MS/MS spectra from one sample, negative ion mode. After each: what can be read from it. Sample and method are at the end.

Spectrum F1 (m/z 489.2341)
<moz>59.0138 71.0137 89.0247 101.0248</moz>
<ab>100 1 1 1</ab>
The ion is C23H37O11-. (p = 0.92). Energy setting: 27.5.
Peak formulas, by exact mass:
  59.0138: C2H3O2-

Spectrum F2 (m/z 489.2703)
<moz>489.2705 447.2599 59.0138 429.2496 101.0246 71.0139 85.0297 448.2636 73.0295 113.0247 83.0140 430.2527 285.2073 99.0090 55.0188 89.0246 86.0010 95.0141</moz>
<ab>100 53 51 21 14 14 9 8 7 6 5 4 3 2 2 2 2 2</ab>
The ion is C24H41O10-. (p = 1.00). Energy setting: 27.5.
Peak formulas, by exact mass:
  59.0138: C2H3O2-
  71.0139: C3H3O2-
  73.0295: C3H5O2-
  83.0140: C4H3O2-
  85.0297: C4H5O2-
  99.0090: C4H3O3-
  101.0246: C4H5O3-
  113.0247: C5H5O3-
  285.2073: C16H29O4-
  429.2496: C22H37O8-
  447.2599: C22H39O9-
  489.2705: C24H41O10- (precursor)

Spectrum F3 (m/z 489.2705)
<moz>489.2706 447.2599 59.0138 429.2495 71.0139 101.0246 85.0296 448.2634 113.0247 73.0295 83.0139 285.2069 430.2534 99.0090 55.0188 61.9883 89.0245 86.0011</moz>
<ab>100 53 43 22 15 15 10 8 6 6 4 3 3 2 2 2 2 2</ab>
The ion is C24H41O10-. (p = 1.00). Energy setting: 27.5.
Peak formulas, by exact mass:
  59.0138: C2H3O2-
  71.0139: C3H3O2-
  73.0295: C3H5O2-
  83.0139: C4H3O2-
  85.0296: C4H5O2-
  101.0246: C4H5O3-
  113.0247: C5H5O3-
  285.2069: C16H29O4-
  429.2495: C22H37O8-
  447.2599: C22H39O9-
  489.2706: C24H41O10- (precursor)

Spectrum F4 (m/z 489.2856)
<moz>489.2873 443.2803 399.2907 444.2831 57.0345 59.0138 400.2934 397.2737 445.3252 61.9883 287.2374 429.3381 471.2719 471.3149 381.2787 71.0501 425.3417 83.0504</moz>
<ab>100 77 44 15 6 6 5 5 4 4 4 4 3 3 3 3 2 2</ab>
The ion is C28H41O7-. (p = 0.99). Energy setting: 27.5.
Peak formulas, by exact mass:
  57.0345: C3H5O-
  59.0138: C2H3O2-
  287.2374: C20H31O-
  399.2907: C26H39O3-
  443.2803: C27H39O5-
  489.2873: C28H41O7- (precursor)

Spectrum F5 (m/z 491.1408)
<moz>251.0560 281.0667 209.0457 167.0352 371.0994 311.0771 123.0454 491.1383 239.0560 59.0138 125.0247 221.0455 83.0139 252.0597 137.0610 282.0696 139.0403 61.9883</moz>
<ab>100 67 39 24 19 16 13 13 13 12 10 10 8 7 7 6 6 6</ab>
Ion C20H27O14-, likely [M-H]- of C20H28O14; structure open. Class: Organooxygen compounds. (p = 0.99). Energy setting: 27.5.
Peak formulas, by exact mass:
  59.0138: C2H3O2-
  83.0139: C4H3O2-
  123.0454: C7H7O2-
  125.0247: C6H5O3-
  137.0610: C8H9O2-
  139.0403: C7H7O3-
  167.0352: C8H7O4-
  209.0457: C10H9O5-
  221.0455: C11H9O5-
  239.0560: C11H11O6-
  251.0560: C12H11O6-
  281.0667: C13H13O7-
  311.0771: C14H15O8-
  371.0994: C16H19O10-
  491.1383: C20H27O14- (precursor)
Candidates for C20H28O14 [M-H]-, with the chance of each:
  CC(=O)c1c(O)c(C2OC(CO)C(O)C(O)C2O)c(O)c(C2OC(CO)C(O)C(O)C2O)c1O (0.49)
  none of these (0.51)

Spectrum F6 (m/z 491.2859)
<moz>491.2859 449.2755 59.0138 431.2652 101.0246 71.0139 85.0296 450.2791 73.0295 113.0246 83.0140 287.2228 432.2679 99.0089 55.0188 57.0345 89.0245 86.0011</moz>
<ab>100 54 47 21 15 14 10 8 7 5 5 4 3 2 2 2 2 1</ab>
The ion is C24H43O10-. (p = 0.99). Energy setting: 27.5.
Peak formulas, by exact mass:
  59.0138: C2H3O2-
  71.0139: C3H3O2-
  73.0295: C3H5O2-
  83.0140: C4H3O2-
  85.0296: C4H5O2-
  101.0246: C4H5O3-
  113.0246: C5H5O3-
  287.2228: C16H31O4-
  431.2652: C22H39O8-
  449.2755: C22H41O9-
  491.2859: C24H43O10- (precursor)

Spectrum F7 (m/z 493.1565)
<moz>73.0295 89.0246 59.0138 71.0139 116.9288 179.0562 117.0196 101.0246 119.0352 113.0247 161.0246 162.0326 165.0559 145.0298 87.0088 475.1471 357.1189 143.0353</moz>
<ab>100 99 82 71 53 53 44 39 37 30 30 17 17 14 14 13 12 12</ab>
Ion C20H29O14-, likely [M-H]- of C20H30O14; structure open. (p = 0.97). Energy setting: 27.5.
Peak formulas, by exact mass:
  59.0138: C2H3O2-
  71.0139: C3H3O2-
  73.0295: C3H5O2-
  87.0088: C3H3O3-
  89.0246: C3H5O3-
  101.0246: C4H5O3-
  113.0247: C5H5O3-
  117.0196: C4H5O4-
  119.0352: C4H7O4-
  143.0353: C6H7O4-
  145.0298: C9H5O2-
  161.0246: C9H5O3-
  162.0326: C9H6O3-•
  165.0559: C9H9O3-
  179.0562: C6H11O6-
  357.1189: C16H21O9-
  475.1471: C20H27O13-

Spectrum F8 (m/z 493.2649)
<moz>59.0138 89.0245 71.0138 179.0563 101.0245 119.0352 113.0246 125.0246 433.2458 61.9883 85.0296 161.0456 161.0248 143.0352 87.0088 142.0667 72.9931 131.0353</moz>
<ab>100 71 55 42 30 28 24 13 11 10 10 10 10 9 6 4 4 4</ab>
The ion is C23H41O11-. (p = 0.97). Energy setting: 27.5.
Peak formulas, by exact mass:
  59.0138: C2H3O2-
  71.0138: C3H3O2-
  72.9931: C2HO3-
  85.0296: C4H5O2-
  87.0088: C3H3O3-
  89.0245: C3H5O3-
  101.0245: C4H5O3-
  113.0246: C5H5O3-
  119.0352: C4H7O4-
  125.0246: C6H5O3-
  131.0353: C5H7O4-
  143.0352: C6H7O4-
  161.0248: C9H5O3-
  161.0456: C6H9O5-
  179.0563: C6H11O6-
  433.2458: C21H37O9-

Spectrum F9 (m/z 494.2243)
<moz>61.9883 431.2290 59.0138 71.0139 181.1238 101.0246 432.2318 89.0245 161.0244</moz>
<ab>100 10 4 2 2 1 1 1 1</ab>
Level 4: C21H36NO12-. Energy setting: 27.5.
Peak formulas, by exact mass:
  59.0138: C2H3O2-

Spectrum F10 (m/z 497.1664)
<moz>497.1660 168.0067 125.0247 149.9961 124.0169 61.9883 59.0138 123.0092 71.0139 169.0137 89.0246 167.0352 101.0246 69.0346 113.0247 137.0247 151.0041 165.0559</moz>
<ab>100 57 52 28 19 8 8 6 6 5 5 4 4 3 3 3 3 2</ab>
The ion is C23H29O12-. (p = 1.00). Energy setting: 27.5.
Peak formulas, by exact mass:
  59.0138: C2H3O2-
  69.0346: C4H5O-
  71.0139: C3H3O2-
  89.0246: C3H5O3-
  101.0246: C4H5O3-
  113.0247: C5H5O3-
  124.0169: C6H4O3-•
  125.0247: C6H5O3-
  137.0247: C7H5O3-
  165.0559: C9H9O3-
  167.0352: C8H7O4-
  168.0067: C7H4O5-•
  169.0137: C7H5O5-
  497.1660: C23H29O12- (precursor)

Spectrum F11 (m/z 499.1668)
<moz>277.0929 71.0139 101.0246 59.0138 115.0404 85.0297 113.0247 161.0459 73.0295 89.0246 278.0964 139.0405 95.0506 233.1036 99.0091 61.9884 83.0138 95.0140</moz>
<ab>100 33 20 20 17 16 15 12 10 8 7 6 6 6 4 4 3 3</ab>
Best ion formula, uncertain: C19H31O15-. (p = 0.88). Energy setting: 27.5.
Peak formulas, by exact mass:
  59.0138: C2H3O2-
  71.0139: C3H3O2-
  73.0295: C3H5O2-
  85.0297: C4H5O2-
  89.0246: C3H5O3-
  95.0506: C6H7O-
  99.0091: C4H3O3-
  101.0246: C4H5O3-
  113.0247: C5H5O3-
  115.0404: C5H7O3-
  139.0405: C7H7O3-
  161.0459: C6H9O5-
  233.1036: C10H17O6-
  277.0929: C11H17O8-

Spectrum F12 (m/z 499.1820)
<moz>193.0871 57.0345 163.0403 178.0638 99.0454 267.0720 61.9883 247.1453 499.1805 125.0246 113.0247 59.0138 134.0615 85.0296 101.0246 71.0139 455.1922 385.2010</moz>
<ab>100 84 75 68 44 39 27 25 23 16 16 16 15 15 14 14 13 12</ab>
The ion is C23H31O12-. (p = 1.00). Energy setting: 27.5.
Peak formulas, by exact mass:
  57.0345: C3H5O-
  59.0138: C2H3O2-
  71.0139: C3H3O2-
  85.0296: C4H5O2-
  99.0454: C5H7O2-
  101.0246: C4H5O3-
  113.0247: C5H5O3-
  125.0246: C6H5O3-
  163.0403: C9H7O3-
  178.0638: C10H10O3-•
  193.0871: C11H13O3-
  267.0720: C9H15O9-
  455.1922: C22H31O10-
  499.1805: C23H31O12- (precursor)

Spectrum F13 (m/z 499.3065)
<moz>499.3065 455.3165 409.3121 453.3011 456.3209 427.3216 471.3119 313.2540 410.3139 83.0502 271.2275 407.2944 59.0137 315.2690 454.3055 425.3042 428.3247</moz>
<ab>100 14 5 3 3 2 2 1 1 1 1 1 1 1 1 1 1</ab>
The ion is C30H43O6-. (p = 0.99). Energy setting: 27.5.
Peak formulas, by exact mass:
  59.0137: C2H3O2-
  83.0502: C5H7O-
  271.2275: C16H31O3-
  313.2540: C22H33O-
  315.2690: C22H35O-
  409.3121: C28H41O2-
  427.3216: C28H43O3-
  453.3011: C29H41O4-
  455.3165: C29H43O4-
  471.3119: C29H43O5-
  499.3065: C30H43O6- (precursor)

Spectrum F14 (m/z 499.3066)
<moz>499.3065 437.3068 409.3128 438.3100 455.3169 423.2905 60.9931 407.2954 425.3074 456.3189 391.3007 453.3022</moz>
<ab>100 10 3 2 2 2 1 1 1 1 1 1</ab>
The ion is C30H43O6-. Class: Prenol lipids. (p = 1.00). Energy setting: 27.5.
Peak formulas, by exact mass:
  60.9931: CHO3-
  391.3007: C28H39O-
  407.2954: C28H39O2-
  409.3128: C28H41O2-
  423.2905: C28H39O3-
  425.3074: C28H41O3-
  437.3068: C29H41O3-
  453.3022: C29H41O4-
  455.3169: C29H43O4-
  499.3065: C30H43O6- (precursor)

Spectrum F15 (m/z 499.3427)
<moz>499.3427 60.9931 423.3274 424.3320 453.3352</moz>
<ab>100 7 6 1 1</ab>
The ion is C31H47O5-. (p = 0.96). Energy setting: 27.5.
Peak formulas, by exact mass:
  60.9931: CHO3-
  423.3274: C29H43O2-
  499.3427: C31H47O5- (precursor)

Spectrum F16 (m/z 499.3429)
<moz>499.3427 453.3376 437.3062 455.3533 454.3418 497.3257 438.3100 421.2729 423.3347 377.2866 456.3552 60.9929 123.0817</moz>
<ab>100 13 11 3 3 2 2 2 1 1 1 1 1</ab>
The ion is C31H47O5-. (p = 0.99). Energy setting: 27.5.
Peak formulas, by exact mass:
  60.9929: CHO3-
  123.0817: C8H11O-
  377.2866: C27H37O-
  437.3062: C29H41O3-
  453.3376: C30H45O3-
  455.3533: C30H47O3-
  499.3427: C31H47O5- (precursor)

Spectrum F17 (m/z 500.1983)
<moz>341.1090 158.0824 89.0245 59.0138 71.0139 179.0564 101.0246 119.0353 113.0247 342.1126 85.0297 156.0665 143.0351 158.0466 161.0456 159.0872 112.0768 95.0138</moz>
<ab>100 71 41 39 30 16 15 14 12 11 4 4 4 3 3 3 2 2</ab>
The ion is C19H34NO14-. (p = 0.94). Energy setting: 27.5.
Peak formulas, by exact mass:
  59.0138: C2H3O2-
  71.0139: C3H3O2-
  85.0297: C4H5O2-
  89.0245: C3H5O3-
  101.0246: C4H5O3-
  113.0247: C5H5O3-
  119.0353: C4H7O4-
  158.0824: C7H12NO3-
  179.0564: C6H11O6-
  341.1090: C12H21O11-

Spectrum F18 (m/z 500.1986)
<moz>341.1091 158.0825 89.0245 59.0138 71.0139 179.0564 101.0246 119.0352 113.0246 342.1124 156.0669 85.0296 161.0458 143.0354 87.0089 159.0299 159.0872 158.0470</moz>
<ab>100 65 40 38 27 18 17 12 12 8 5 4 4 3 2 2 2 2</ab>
The ion is C19H34NO14-. (p = 0.94). Energy setting: 27.5.
Peak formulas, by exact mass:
  59.0138: C2H3O2-
  71.0139: C3H3O2-
  85.0296: C4H5O2-
  89.0245: C3H5O3-
  101.0246: C4H5O3-
  113.0246: C5H5O3-
  119.0352: C4H7O4-
  156.0669: C7H10NO3-
  158.0825: C7H12NO3-
  179.0564: C6H11O6-
  341.1091: C12H21O11-

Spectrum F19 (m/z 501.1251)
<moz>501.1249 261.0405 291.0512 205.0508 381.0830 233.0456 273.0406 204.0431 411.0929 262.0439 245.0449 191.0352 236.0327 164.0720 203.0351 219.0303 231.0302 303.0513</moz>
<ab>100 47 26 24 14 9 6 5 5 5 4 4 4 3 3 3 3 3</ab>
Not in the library, but it fragments like 5,7-dihydroxy-2-phenyl-6,8-bis[3,4,5-trihydroxy-6-(hydroxymethyl)oxan-2-yl]chromen-4-one (O=c1cc(-c2ccccc2)oc2c(C3OC(CO)C(O)C(O)C3O)c(O)c(C3OC(CO)C(O)C(O)C3O)c(O)c12) offset by -76.0313 = -C6H4. So [M-H]- of C21H26O14. The scaffold is a hypothesis. Energy setting: 27.5.
Peak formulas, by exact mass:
  191.0352: C10H7O4-
  203.0351: C11H7O4-
  204.0431: C11H8O4-•
  205.0508: C11H9O4-
  219.0303: C11H7O5-
  231.0302: C12H7O5-
  233.0456: C12H9O5-
  245.0449: C13H9O5-
  261.0405: C13H9O6-
  273.0406: C14H9O6-
  291.0512: C14H11O7-
  303.0513: C15H11O7-
  381.0830: C17H17O10-
  501.1249: C21H25O14- (precursor)

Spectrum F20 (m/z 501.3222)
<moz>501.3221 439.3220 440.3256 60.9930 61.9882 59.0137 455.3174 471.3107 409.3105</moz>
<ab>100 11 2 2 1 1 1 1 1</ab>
The ion is C30H45O6-. (p = 1.00). Energy setting: 27.5.
Peak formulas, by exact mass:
  59.0137: C2H3O2-
  60.9930: CHO3-
  409.3105: C28H41O2-
  439.3220: C29H43O3-
  455.3174: C29H43O4-
  471.3107: C29H43O5-
  501.3221: C30H45O6- (precursor)

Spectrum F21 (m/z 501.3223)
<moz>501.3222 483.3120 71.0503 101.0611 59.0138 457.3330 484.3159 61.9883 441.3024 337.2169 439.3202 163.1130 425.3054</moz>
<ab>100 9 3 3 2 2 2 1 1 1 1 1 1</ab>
The ion is C30H45O6-. Class: Prenol lipids. (p = 1.00). Energy setting: 27.5.
Peak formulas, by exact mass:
  59.0138: C2H3O2-
  71.0503: C4H7O-
  101.0611: C5H9O2-
  163.1130: C11H15O-
  337.2169: C23H29O2-
  425.3054: C28H41O3-
  441.3024: C28H41O4-
  457.3330: C29H45O4-
  483.3120: C30H43O5-
  501.3222: C30H45O6- (precursor)

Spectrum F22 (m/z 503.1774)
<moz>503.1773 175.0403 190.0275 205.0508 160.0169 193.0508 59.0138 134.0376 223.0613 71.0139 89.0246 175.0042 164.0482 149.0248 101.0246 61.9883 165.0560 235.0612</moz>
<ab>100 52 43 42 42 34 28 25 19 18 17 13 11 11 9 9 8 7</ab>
The ion is C22H31O13-. Class: Fatty Acyls. (p = 1.00). Energy setting: 27.5.
Peak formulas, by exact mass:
  59.0138: C2H3O2-
  71.0139: C3H3O2-
  89.0246: C3H5O3-
  101.0246: C4H5O3-
  134.0376: C8H6O2-•
  149.0248: C8H5O3-
  164.0482: C9H8O3-•
  165.0560: C9H9O3-
  175.0403: C10H7O3-
  190.0275: C10H6O4-•
  193.0508: C10H9O4-
  205.0508: C11H9O4-
  223.0613: C11H11O5-
  235.0612: C12H11O5-
  503.1773: C22H31O13- (precursor)

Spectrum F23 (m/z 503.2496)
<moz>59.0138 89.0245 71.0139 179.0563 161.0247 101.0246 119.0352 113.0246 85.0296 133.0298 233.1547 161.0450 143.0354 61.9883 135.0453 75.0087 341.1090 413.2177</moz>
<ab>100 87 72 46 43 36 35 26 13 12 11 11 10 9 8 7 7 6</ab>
The ion is best explained as C24H39O11-. Energy setting: 27.5.
Peak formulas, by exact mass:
  59.0138: C2H3O2-
  71.0139: C3H3O2-
  75.0087: C2H3O3-
  85.0296: C4H5O2-
  89.0245: C3H5O3-
  101.0246: C4H5O3-
  113.0246: C5H5O3-
  119.0352: C4H7O4-
  133.0298: C8H5O2-
  135.0453: C8H7O2-
  143.0354: C6H7O4-
  161.0247: C9H5O3-
  161.0450: C6H9O5-
  179.0563: C6H11O6-
  233.1547: C15H21O2-
  341.1090: C12H21O11-
  413.2177: C21H33O8-

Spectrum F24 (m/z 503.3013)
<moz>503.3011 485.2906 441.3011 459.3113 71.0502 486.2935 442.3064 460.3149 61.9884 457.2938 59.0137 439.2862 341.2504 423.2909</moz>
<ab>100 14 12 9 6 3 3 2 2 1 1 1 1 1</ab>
The ion is C29H43O7-. (p = 0.96). Energy setting: 27.5.
Peak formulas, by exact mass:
  59.0137: C2H3O2-
  71.0502: C4H7O-
  439.2862: C28H39O4-
  441.3011: C28H41O4-
  459.3113: C28H43O5-
  485.2906: C29H41O6-
  503.3011: C29H43O7- (precursor)

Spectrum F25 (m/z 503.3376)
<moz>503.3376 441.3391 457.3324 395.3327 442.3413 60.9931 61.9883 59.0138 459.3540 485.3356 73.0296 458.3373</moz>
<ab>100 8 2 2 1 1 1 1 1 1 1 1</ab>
The ion is C30H47O6-. Class: Prenol lipids. (p = 1.00). Energy setting: 27.5.
Peak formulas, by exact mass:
  59.0138: C2H3O2-
  60.9931: CHO3-
  73.0296: C3H5O2-
  395.3327: C28H43O-
  441.3391: C29H45O3-
  457.3324: C29H45O4-
  503.3376: C30H47O6- (precursor)

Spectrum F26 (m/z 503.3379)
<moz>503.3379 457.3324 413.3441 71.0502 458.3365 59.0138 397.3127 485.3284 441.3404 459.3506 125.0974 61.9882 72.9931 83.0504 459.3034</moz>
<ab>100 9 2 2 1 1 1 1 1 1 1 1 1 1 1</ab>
The ion is C30H47O6-. (p = 0.98). Energy setting: 27.5.
Peak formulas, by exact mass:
  59.0138: C2H3O2-
  71.0502: C4H7O-
  72.9931: C2HO3-
  83.0504: C5H7O-
  125.0974: C8H13O-
  397.3127: C27H41O2-
  413.3441: C28H45O2-
  457.3324: C29H45O4-
  485.3284: C30H45O5-
  503.3379: C30H47O6- (precursor)

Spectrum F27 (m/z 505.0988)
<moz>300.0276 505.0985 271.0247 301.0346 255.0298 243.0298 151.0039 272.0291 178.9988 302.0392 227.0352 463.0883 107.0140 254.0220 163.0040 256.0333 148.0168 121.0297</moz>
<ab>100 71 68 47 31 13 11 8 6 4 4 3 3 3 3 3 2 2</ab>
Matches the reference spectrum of Quercetin-3-O-glucosyl-6''-acetate. Formula C23H22O13, ion [M-H]-, structure CC(=O)OCC1OC(Oc2c(-c3ccc(O)c(O)c3)oc3cc(O)cc(O)c3c2=O)C(O)C(O)C1O. Regioisomers cannot be ruled out by MS2. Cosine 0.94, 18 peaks. Energy setting: 27.5.
Peak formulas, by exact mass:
  121.0297: C7H5O2-
  227.0352: C13H7O4-
  243.0298: C13H7O5-
  300.0276: C15H8O7-•
  505.0985: C23H21O13- (precursor)

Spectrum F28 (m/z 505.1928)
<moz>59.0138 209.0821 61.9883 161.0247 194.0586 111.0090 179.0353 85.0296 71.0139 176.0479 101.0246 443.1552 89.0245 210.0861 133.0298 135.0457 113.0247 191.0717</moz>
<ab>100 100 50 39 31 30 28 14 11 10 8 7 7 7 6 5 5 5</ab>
The ion is C22H33O13-. (p = 0.93). Energy setting: 27.5.
Peak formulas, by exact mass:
  59.0138: C2H3O2-
  71.0139: C3H3O2-
  85.0296: C4H5O2-
  89.0245: C3H5O3-
  101.0246: C4H5O3-
  111.0090: C5H3O3-
  113.0247: C5H5O3-
  133.0298: C8H5O2-
  135.0457: C8H7O2-
  161.0247: C9H5O3-
  179.0353: C9H7O4-
  191.0717: C11H11O3-
  194.0586: C10H10O4-•
  209.0821: C11H13O4-
  443.1552: C20H27O11-

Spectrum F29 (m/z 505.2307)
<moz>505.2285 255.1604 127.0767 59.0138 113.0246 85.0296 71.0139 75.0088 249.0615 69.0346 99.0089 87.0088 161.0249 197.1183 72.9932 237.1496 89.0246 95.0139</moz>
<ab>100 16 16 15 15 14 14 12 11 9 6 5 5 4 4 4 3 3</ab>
The ion is C23H37O12-. (p = 0.95). Energy setting: 27.5.
Peak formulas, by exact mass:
  59.0138: C2H3O2-
  69.0346: C4H5O-
  71.0139: C3H3O2-
  72.9932: C2HO3-
  75.0088: C2H3O3-
  85.0296: C4H5O2-
  87.0088: C3H3O3-
  89.0246: C3H5O3-
  95.0139: C5H3O2-
  99.0089: C4H3O3-
  113.0246: C5H5O3-
  127.0767: C7H11O2-
  161.0249: C9H5O3-
  197.1183: C11H17O3-
  237.1496: C14H21O3-
  249.0615: C9H13O8-
  255.1604: C14H23O4-
  505.2285: C23H37O12- (precursor)

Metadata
Species named by the depositors: Ziziphus jujuba
Mass spectrometer: Q Exactive
Title: Reference metabolome of Ziziphus jujuba, several tissues, redundant spectra removed
